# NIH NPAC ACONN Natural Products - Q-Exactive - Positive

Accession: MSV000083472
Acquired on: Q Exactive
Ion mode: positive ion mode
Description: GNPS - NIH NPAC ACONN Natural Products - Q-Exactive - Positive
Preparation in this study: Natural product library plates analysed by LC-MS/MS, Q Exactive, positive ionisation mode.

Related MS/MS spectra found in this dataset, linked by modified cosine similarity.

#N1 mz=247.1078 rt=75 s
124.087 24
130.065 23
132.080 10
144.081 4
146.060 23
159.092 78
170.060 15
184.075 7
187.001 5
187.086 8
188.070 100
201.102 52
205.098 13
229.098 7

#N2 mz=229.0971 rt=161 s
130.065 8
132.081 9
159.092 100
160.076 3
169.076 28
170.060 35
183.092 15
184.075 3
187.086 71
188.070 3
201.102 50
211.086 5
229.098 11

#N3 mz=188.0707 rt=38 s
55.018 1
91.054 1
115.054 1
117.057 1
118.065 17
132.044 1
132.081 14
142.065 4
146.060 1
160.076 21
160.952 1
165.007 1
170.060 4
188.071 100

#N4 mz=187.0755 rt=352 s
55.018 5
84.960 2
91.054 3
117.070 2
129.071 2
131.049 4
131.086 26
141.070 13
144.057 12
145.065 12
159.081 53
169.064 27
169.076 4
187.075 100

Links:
N1 vs N2: delta m/z 18.011, +H2O
N2 vs N3: delta m/z 41.026, +C2H3N
N3 vs N4: delta m/z 0.995, +N -CH

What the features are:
N2: Level 2: N-Acetyltryptophan | C13H14N2O3 | [M+H-H2O]+ | CC(=O)NC(Cc1c[nH]c2ccccc12)C(=O)O. Compound class: Organic acids and derivatives > Carboxylic acids and derivatives.
N1: Fragment formulas: 201.102 C12H13N2O+, 188.070 C11H10NO2+, 170.060 C11H8NO+, 159.092 C10H11N2+, 146.060 C9H8NO+, 130.065 C9H8N+. Putatively N-Acetyltryptophan (C13H14N2O3, [M+H]+): CC(=O)NC(Cc1c[nH]c2ccccc12)C(=O)O. Class: Organic acids and derivatives / Carboxylic acids and derivatives.
N3: Level 3: related to the [M+H]+ ion of 6-Amino-2H-chromen-2-one, Nc1ccc2oc(=O)ccc2c1, with +C2H2 (+26.0157 Da). (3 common, 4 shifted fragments) So [M+H]+ of C11H9NO2. The link is tentative.
N4: The ion is C12H11O2+.
